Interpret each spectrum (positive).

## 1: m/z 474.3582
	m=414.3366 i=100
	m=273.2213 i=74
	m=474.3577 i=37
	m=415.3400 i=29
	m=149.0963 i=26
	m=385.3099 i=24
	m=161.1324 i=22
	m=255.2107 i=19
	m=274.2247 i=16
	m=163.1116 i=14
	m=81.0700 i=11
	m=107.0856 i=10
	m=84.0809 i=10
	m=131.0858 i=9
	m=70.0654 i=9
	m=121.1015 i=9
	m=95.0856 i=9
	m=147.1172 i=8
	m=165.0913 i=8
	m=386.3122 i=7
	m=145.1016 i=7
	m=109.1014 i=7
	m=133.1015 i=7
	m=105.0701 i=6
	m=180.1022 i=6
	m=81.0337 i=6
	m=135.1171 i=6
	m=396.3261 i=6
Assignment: The ion is C29H48NO4+. Class: Steroids and steroid derivatives. Retention 4.1 min.
Fragment ions: 474.3577 = precursor; 414.3366 = C27H44NO2+ (C2H4O2 lost); 396.3261 = C27H42NO+ (C2H6O3 lost); 385.3099 = C26H41O2+ (C3H7NO2 lost); 273.2213 = C19H29O+; 255.2107 = C19H27+; 180.1022 = C10H14NO2+; 165.0913 = C10H13O2+; 163.1116 = C11H15O+; 161.1324 = C12H17+; 149.0963 = C10H13O+; 147.1172 = C11H15+; 145.1016 = C11H13+; 135.1171 = C10H15+; 133.1015 = C10H13+; 131.0858 = C10H11+; 121.1015 = C9H13+; 109.1014 = C8H13+; 107.0856 = C8H11+; 105.0701 = C8H9+; 95.0856 = C7H11+; 84.0809 = C5H10N+; 81.0700 = C6H9+; 81.0337 = C5H5O+; 70.0654 = C4H8N+

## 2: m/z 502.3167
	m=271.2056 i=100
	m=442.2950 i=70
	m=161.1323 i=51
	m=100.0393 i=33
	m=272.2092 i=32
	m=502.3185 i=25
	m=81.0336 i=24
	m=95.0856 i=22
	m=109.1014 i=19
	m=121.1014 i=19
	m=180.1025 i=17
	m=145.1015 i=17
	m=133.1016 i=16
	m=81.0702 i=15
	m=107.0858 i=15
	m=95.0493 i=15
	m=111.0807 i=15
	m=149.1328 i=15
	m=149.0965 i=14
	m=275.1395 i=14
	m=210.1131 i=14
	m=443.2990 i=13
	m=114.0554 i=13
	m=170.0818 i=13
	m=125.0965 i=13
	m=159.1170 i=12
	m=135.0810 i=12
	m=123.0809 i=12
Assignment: Tentative composition C29H44NO6+. Retention 4.1 min.
Fragment ions: 502.3185 = precursor; 442.2950 = C27H40NO4+ (C2H4O2 lost); 271.2056 = C19H27O+; 210.1131 = C11H16NO3+; 180.1025 = C10H14NO2+; 170.0818 = C8H12NO3+; 161.1323 = C12H17+; 159.1170 = C12H15+; 149.1328 = C11H17+; 149.0965 = C10H13O+; 145.1015 = C11H13+; 135.0810 = C9H11O+; 133.1016 = C10H13+; 125.0965 = C8H13O+; 123.0809 = C8H11O+; 121.1014 = C9H13+; 114.0554 = C5H8NO2+; 111.0807 = C7H11O+; 109.1014 = C8H13+; 107.0858 = C8H11+; 100.0393 = C4H6NO2+; 95.0856 = C7H11+; 95.0493 = C6H7O+; 81.0702 = C6H9+; 81.0336 = C5H5O+

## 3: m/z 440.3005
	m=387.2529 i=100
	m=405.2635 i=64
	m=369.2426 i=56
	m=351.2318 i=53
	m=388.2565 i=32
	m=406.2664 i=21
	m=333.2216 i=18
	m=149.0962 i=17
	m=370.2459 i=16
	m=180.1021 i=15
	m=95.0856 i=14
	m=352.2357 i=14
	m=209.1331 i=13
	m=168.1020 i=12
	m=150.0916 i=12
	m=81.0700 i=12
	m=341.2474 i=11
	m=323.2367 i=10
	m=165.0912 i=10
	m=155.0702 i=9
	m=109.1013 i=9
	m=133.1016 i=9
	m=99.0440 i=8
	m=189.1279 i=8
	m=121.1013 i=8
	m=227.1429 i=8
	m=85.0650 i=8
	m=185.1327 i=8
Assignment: Ion C24H42NO6+, likely [M+NH4]+ of C24H38O6; structure open. Class: Steroids and steroid derivatives. Retention 4.2 min.
Ranked candidates for C24H38O6 [M+NH4]+: 8% CC(CCC(=O)O)C1CCC2C3C(O)C(=O)C4CC(O)CCC4(C)C3CC(O)C12C; 6% CC(CCC(=O)O)C1CCC2C3C(O)CC4CC(O)CCC4(C)C3C(O)C(=O)C12C; 86% something else
Fragment ions: 405.2635 = C24H37O5+ (H2O + NH3 lost); 387.2529 = C24H35O4+ (2 H2O + NH3 lost); 369.2426 = C24H33O3+ (H9NO3 lost); 351.2318 = C24H31O2+ (H11NO4 lost); 341.2474 = C23H33O2+ (CH9NO4 lost); 323.2367 = C23H31O+; 227.1429 = C16H19O+; 209.1331 = C16H17+; 189.1279 = C13H17O+; 185.1327 = C14H17+; 180.1021 = C10H14NO2+; 168.1020 = C9H14NO2+; 165.0912 = C10H13O2+; 155.0702 = C8H11O3+; 150.0916 = C9H12NO+; 149.0962 = C10H13O+; 133.1016 = C10H13+; 121.1013 = C9H13+; 109.1013 = C8H13+; 99.0440 = C5H7O2+; 95.0856 = C7H11+; 85.0650 = C5H9O+; 81.0700 = C6H9+

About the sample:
Organism: Homo sapiens
Acquired on: Q Exactive
Study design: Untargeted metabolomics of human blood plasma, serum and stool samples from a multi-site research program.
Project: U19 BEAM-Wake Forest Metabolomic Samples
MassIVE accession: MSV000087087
